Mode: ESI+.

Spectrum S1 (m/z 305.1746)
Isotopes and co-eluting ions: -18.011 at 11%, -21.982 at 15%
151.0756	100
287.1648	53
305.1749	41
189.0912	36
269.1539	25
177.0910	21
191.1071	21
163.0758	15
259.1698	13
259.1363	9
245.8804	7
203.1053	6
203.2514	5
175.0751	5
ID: Composition C18H25O4+; not identified further. Eluted at 15.5 min. Energy setting: 30.
Annotated peaks: 151.0756: C9H11O2+; 163.0758: C10H11O2+; 175.0751: C11H11O2+; 177.0910: C11H13O2+; 189.0912: C12H13O2+; 191.1071: C12H15O2+; 259.1698: C17H23O2+; 269.1539: C18H21O2+; 287.1648: C18H23O3+; 305.1749: C18H25O4+ (precursor)

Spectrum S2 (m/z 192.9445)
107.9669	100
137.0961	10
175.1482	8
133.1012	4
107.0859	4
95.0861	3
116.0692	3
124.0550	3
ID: Unknown. Eluted at 15.9 min. Energy setting: 30.

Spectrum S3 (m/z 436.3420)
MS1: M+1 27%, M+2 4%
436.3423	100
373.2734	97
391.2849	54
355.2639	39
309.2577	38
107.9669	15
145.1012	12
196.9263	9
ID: Composition C26H46NO4+; not identified further. Eluted at 15.8 min. Energy setting: 30.
Annotated peaks: 145.1012: C11H13+; 309.2577: C23H33+; 355.2639: C24H35O2+; 373.2734: C24H37O3+; 391.2849: C24H39O4+; 436.3423: C26H46NO4+ (precursor)

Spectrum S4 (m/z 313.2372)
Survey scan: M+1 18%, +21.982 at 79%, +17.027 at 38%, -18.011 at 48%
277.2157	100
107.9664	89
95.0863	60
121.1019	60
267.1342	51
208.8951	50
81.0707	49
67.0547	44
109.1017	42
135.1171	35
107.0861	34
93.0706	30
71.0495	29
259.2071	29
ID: Composition C18H33O4+; not identified further. Eluted at 15.6 min. Energy setting: 30.
Annotated peaks: 67.0547: C5H7+; 71.0495: C4H7O+; 81.0707: C6H9+; 93.0706: C7H9+; 95.0863: C7H11+; 107.0861: C8H11+; 109.1017: C8H13+; 121.1019: C9H13+; 135.1171: C10H15+; 277.2157: C18H29O2+

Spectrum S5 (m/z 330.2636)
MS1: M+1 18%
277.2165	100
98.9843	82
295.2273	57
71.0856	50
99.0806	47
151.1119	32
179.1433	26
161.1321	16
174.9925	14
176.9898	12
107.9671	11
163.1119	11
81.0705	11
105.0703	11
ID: Ion C18H36NO4+, likely [M+NH4]+ of C18H32O4; structure open. Eluted at 15.7 min. Energy setting: 30.
Annotated peaks: 71.0856: C5H11+; 81.0705: C6H9+; 99.0806: C6H11O+; 105.0703: C8H9+; 151.1119: C10H15O+; 161.1321: C12H17+; 163.1119: C11H15O+; 179.1433: C12H19O+; 277.2165: C18H29O2+; 295.2273: C18H31O3+

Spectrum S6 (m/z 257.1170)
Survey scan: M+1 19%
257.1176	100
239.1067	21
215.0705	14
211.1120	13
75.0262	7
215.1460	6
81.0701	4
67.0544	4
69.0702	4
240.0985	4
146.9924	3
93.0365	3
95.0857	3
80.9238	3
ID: Composition C16H17O3+; not identified further. Eluted at 15.8 min. Energy setting: 30.
Annotated peaks: 67.0544: C5H7+; 69.0702: C5H9+; 81.0701: C6H9+; 95.0857: C7H11+; 211.1120: C15H15O+; 215.0705: C13H11O3+; 239.1067: C16H15O2+; 257.1176: C16H17O3+ (precursor)

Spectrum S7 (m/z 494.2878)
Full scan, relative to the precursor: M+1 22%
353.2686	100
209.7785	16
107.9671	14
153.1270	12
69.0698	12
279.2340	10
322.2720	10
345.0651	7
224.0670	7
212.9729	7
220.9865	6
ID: Composition C23H45NO8P+; not identified further. Likely class: Glycerophospholipids. Eluted at 15.9 min. Energy setting: 30.
Annotated peaks: 69.0698: C5H9+; 153.1270: C10H17O+; 353.2686: C21H37O4+

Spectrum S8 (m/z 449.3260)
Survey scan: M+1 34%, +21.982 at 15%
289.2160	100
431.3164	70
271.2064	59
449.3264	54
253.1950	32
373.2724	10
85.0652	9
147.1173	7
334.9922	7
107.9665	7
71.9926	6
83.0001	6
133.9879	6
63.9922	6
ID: Ion C27H45O5+, likely [M+H]+ of C27H44O5; structure open. Eluted at 15.6 min. Energy setting: 30.
Annotated peaks: 85.0652: C5H9O+; 147.1173: C11H15+; 271.2064: C19H27O+; 289.2160: C19H29O2+; 431.3164: C27H43O4+; 449.3264: C27H45O5+ (precursor)

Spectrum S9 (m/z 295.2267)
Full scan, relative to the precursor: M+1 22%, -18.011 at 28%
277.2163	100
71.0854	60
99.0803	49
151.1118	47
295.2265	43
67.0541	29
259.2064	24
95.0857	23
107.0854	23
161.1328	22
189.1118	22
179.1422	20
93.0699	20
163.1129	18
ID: Composition C18H31O3+; not identified further. Likely class: Fatty Acyls. Co-elutes with S5, which gives this ion as a fragment: possibly formed in the source. Eluted at 15.7 min. Energy setting: 30.
Annotated peaks: 67.0541: C5H7+; 71.0854: C5H11+; 93.0699: C7H9+; 95.0857: C7H11+; 99.0803: C6H11O+; 107.0854: C8H11+; 151.1118: C10H15O+; 161.1328: C12H17+; 163.1129: C11H15O+; 179.1422: C12H19O+; 259.2064: C18H27O+; 277.2163: C18H29O2+; 295.2265: C18H31O3+ (precursor)

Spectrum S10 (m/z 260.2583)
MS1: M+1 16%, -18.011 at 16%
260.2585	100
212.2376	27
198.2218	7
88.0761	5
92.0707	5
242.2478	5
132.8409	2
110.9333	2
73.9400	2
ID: Composition C15H34NO2+; not identified further. Eluted at 15.5 min. Energy setting: 30.
Possible structures (probability): N-(2-hydroxyethyl)-N-methyldodecan-1-amine oxide, CCCCCCCCCCCC[N+](C)([O-])CCO as [M+H]+: 0.25; dodecyl-bis(hydroxymethyl)-methylazanium, CCCCCCCCCCCC[N+](C)(CO)CO as [M]+: 0.17; not listed: 0.58
Annotated peaks: 88.0761: C4H10NO+; 92.0707: C3H10NO2+; 198.2218: C13H28N+; 212.2376: C14H30N+; 242.2478: C15H32NO+; 260.2585: C15H34NO2+ (precursor)

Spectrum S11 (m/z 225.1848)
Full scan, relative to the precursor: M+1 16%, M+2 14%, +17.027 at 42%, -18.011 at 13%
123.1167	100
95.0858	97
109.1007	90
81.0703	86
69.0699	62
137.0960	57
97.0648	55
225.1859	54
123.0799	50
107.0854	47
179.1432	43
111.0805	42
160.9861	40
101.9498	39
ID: Composition C14H25O2+; not identified further. Eluted at 15.7 min. Energy setting: 30.
Annotated peaks: 69.0699: C5H9+; 81.0703: C6H9+; 95.0858: C7H11+; 97.0648: C6H9O+; 107.0854: C8H11+; 109.1007: C8H13+; 111.0805: C7H11O+; 123.0799: C8H11O+; 123.1167: C9H15+; 137.0960: C9H13O+; 179.1432: C12H19O+; 225.1859: C14H25O2+ (precursor)

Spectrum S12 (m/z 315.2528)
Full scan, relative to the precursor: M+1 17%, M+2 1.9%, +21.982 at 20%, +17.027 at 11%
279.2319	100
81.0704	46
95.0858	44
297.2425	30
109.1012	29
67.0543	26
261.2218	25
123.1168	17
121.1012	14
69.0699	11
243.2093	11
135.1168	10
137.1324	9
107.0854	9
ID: Composition C18H35O4+; not identified further. Eluted at 15.6 min. Energy setting: 30.
Annotated peaks: 67.0543: C5H7+; 69.0699: C5H9+; 81.0704: C6H9+; 95.0858: C7H11+; 107.0854: C8H11+; 109.1012: C8H13+; 121.1012: C9H13+; 123.1168: C9H15+; 135.1168: C10H15+; 137.1324: C10H17+; 261.2218: C18H29O+; 279.2319: C18H31O2+; 297.2425: C18H33O3+

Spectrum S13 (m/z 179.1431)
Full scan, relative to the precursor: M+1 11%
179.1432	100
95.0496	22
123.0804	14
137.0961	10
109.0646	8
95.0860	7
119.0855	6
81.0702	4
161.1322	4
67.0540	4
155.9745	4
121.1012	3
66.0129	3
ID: Composition C12H19O+; not identified further. Eluted at 15.9 min. Energy setting: 30.
Annotated peaks: 67.0540: C5H7+; 81.0702: C6H9+; 95.0496: C6H7O+; 95.0860: C7H11+; 109.0646: C7H9O+; 119.0855: C9H11+; 121.1012: C9H13+; 123.0804: C8H11O+; 137.0961: C9H13O+; 161.1322: C12H17+; 179.1432: C12H19O+ (precursor)

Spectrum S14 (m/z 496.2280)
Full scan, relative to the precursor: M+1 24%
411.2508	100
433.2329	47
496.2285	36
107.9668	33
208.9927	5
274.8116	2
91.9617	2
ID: Unassigned. Eluted at 16.0 min. Energy setting: 30.

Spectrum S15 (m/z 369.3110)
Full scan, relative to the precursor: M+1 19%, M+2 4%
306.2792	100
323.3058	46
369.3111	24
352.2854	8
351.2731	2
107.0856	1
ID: Ion C21H41N2O3+, likely [M+H]+ of C21H40N2O3; structure open. Eluted at 15.9 min. Energy setting: 30.
Annotated peaks: 306.2792: C20H36NO+; 323.3058: C20H39N2O+; 352.2854: C21H38NO3+; 369.3111: C21H41N2O3+ (precursor)

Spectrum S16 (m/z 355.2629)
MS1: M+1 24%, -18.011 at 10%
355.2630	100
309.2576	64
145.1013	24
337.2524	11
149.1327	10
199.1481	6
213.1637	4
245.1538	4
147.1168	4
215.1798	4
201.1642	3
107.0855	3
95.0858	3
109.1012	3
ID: Composition C24H35O2+; not identified further. Eluted at 15.8 min. Energy setting: 30.
Annotated peaks: 95.0858: C7H11+; 107.0855: C8H11+; 109.1012: C8H13+; 145.1013: C11H13+; 147.1168: C11H15+; 149.1327: C11H17+; 199.1481: C15H19+; 201.1642: C15H21+; 213.1637: C16H21+; 215.1798: C16H23+; 245.1538: C16H21O2+; 309.2576: C23H33+; 337.2524: C24H33O+; 355.2630: C24H35O2+ (precursor)

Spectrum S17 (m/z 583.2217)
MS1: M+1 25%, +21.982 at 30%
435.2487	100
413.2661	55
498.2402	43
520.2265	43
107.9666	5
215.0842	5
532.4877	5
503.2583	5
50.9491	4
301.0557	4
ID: No annotation. Eluted at 15.8 min. Energy setting: 30.

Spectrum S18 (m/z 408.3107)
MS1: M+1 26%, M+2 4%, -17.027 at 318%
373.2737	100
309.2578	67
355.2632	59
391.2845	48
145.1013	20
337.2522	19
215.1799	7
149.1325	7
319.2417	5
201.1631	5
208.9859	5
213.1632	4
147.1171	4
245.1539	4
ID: Tentative: 12-Ketolithocholic acid (C24H38O4, [M+NH4]+), CC(CCC(=O)O)C1CCC2C3CCC4CC(O)CCC4(C)C3CC(=O)C12C, or a close isomer. Eluted at 15.8 min. Energy setting: 30.
Annotated peaks: 309.2578: C23H33+; 337.2522: C24H33O+; 355.2632: C24H35O2+; 373.2737: C24H37O3+; 391.2845: C24H39O4+

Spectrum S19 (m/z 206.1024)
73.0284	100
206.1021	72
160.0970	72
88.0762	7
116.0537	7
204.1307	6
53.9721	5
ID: Ion C8H16NO5+, likely [M+H]+ of C8H15NO5; structure open. Eluted at 15.9 min. Energy setting: 30.
Possible structures for C8H15NO5 [M+H]+ (probability): O=COCCN(CCO)CCOC=O (in silico): 0.12; not listed: 0.88
Annotated peaks: 73.0284: C3H5O2+; 88.0762: C4H10NO+; 160.0970: C7H14NO3+; 206.1021: C8H16NO5+ (precursor)

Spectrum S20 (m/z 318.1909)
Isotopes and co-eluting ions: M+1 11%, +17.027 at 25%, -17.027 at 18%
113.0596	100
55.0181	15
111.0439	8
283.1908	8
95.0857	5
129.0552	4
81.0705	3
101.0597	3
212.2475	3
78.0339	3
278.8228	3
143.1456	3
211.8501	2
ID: Composition C15H28NO6+; not identified further. Eluted at 15.7 min. Energy setting: 30.
Annotated peaks: 55.0181: C3H3O+; 95.0857: C7H11+; 111.0439: C6H7O2+; 113.0596: C6H9O2+

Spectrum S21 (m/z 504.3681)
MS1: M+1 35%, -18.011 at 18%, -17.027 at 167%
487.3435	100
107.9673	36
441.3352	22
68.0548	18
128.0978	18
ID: Composition C30H50NO5+; not identified further. Eluted at 15.5 min. Energy setting: 30.
Possible structures for C30H46O5 [M+NH4]+ (probability): C=C(C)C1CCC2(C(=O)O)CCC3(C(=O)O)C(CCC4C5(C)CCC(O)C(C)(C)C5CCC43C)C12: 0.14; Quinovic acid, CC1CCC2(C(=O)O)CCC3(C(=O)O)C(=CCC4C5(C)CCC(O)C(C)(C)C5CCC43C)C2C1C: 0.09; not listed: 0.77
Annotated peaks: 441.3352: C29H45O3+; 487.3435: C30H47O5+

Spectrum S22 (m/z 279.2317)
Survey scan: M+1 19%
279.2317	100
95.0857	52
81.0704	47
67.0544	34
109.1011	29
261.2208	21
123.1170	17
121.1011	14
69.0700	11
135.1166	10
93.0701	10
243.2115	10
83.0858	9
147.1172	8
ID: Composition C18H31O2+; not identified further. Eluted at 15.6 min. Energy setting: 30.
Annotated peaks: 67.0544: C5H7+; 69.0700: C5H9+; 81.0704: C6H9+; 83.0858: C6H11+; 93.0701: C7H9+; 95.0857: C7H11+; 109.1011: C8H13+; 121.1011: C9H13+; 123.1170: C9H15+; 135.1166: C10H15+; 147.1172: C11H15+; 243.2115: C18H27+; 261.2208: C18H29O+; 279.2317: C18H31O2+ (precursor)

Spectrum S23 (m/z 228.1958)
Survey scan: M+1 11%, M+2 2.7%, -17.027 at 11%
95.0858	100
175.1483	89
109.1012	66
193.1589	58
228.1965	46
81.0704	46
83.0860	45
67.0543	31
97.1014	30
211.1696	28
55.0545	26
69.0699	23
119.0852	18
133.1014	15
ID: Composition C13H26NO2+; not identified further. Eluted at 15.7 min. Energy setting: 30.
Annotated peaks: 55.0545: C4H7+; 67.0543: C5H7+; 69.0699: C5H9+; 81.0704: C6H9+; 83.0860: C6H11+; 95.0858: C7H11+; 97.1014: C7H13+; 109.1012: C8H13+; 119.0852: C9H11+; 133.1014: C10H13+; 175.1483: C13H19+; 193.1589: C13H21O+; 211.1696: C13H23O2+; 228.1965: C13H26NO2+ (precursor)

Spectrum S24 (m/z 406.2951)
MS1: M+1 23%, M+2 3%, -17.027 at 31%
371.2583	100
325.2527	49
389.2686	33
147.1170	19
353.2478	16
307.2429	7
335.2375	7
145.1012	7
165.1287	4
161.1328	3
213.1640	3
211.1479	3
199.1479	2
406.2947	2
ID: Composition C24H40NO4+; not identified further. Likely class: Steroids and steroid derivatives. Eluted at 15.9 min. Energy setting: 30.
Annotated peaks: 145.1012: C11H13+; 147.1170: C11H15+; 307.2429: C23H31+; 325.2527: C23H33O+; 335.2375: C24H31O+; 353.2478: C24H33O2+; 371.2583: C24H35O3+; 389.2686: C24H37O4+; 406.2947: C24H40NO4+ (precursor)

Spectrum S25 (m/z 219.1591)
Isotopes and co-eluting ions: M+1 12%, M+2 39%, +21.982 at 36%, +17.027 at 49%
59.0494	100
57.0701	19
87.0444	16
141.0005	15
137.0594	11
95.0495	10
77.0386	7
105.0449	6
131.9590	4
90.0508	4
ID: Ion C11H23O4+, likely [M+H]+ of C11H22O4; structure open. Eluted at 15.6 min. Energy setting: 30.
Annotated peaks: 57.0701: C4H9+; 59.0494: C3H7O+; 77.0386: C6H5+; 87.0444: C4H7O2+; 95.0495: C6H7O+

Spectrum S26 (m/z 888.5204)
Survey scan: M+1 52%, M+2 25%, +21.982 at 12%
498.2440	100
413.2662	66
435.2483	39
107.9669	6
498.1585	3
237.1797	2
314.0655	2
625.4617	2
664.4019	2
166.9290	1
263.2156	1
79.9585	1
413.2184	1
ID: Unknown. Eluted at 15.8 min. Energy setting: 30.

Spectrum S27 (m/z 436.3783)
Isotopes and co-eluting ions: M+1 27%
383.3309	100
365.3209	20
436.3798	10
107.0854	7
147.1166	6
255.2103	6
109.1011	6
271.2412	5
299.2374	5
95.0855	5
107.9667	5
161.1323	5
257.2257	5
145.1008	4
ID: Composition C27H50NO3+; not identified further. Likely class: Steroids and steroid derivatives. Eluted at 15.5 min. Energy setting: 30.
Annotated peaks: 95.0855: C7H11+; 107.0854: C8H11+; 109.1011: C8H13+; 145.1008: C11H13+; 147.1166: C11H15+; 161.1323: C12H17+; 365.3209: C27H41+; 383.3309: C27H43O+; 436.3798: C27H50NO3+ (precursor)

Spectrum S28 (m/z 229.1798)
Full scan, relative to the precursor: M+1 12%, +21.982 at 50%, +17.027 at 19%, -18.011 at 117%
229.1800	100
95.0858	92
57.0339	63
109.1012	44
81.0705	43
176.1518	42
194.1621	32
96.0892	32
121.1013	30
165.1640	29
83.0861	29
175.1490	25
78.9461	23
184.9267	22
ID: Composition C13H25O3+; not identified further. Eluted at 15.5 min. Energy setting: 30.
Possible structures for C13H24O3 [M+H]+ (probability): CC1CCC(C(C)C)C2(C1)OCC(O)CO2: 0.30; CC1CCC(C(C)C)C2(C1)OCC(CO)O2: 0.30; not listed: 0.40
Annotated peaks: 57.0339: C3H5O+; 81.0705: C6H9+; 83.0861: C6H11+; 95.0858: C7H11+; 109.1012: C8H13+; 121.1013: C9H13+; 165.1640: C12H21+; 175.1490: C13H19+; 229.1800: C13H25O3+ (precursor)

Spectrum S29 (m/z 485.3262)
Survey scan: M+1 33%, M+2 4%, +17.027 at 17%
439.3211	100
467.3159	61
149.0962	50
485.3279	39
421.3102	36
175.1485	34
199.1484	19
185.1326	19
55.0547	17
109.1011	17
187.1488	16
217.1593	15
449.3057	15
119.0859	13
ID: Ion C30H45O5+, likely [M+H]+ of C30H44O5; structure open. Eluted at 16.0 min. Energy setting: 30.
Annotated peaks: 55.0547: C4H7+; 109.1011: C8H13+; 119.0859: C9H11+; 149.0962: C10H13O+; 175.1485: C13H19+; 185.1326: C14H17+; 187.1488: C14H19+; 199.1484: C15H19+; 217.1593: C15H21O+; 421.3102: C29H41O2+; 439.3211: C29H43O3+; 449.3057: C30H41O3+; 467.3159: C30H43O4+; 485.3279: C30H45O5+ (precursor)

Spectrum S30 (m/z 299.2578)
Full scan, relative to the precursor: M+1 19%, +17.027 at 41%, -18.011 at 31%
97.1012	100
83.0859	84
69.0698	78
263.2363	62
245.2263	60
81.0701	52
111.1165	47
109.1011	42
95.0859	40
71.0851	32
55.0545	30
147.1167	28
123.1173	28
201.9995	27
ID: Composition C18H35O3+; not identified further. Eluted at 15.8 min. Energy setting: 30.
Annotated peaks: 55.0545: C4H7+; 69.0698: C5H9+; 71.0851: C5H11+; 81.0701: C6H9+; 83.0859: C6H11+; 95.0859: C7H11+; 97.1012: C7H13+; 109.1011: C8H13+; 111.1165: C8H15+; 123.1173: C9H15+; 147.1167: C11H15+; 245.2263: C18H29+; 263.2363: C18H31O+

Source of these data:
MS platform: Thermo Q Exactive Orbitrap
Preparation in this study: Intestinal contents lysed in acetonitrile/methanol/ammonium bicarbonate, proteins precipitated with methanol, dried and reconstituted; RPLC positive mode on Hypersil Gold C18, Q Exactive HF Orbitrap, 30 min gradient.
Run type: pooled QC
Sample metadata: material: Feces; chromatography: Reversed phase; Thermo Hypersil GOLD aQ (100 x 2.1mm,1.9um)
Dataset: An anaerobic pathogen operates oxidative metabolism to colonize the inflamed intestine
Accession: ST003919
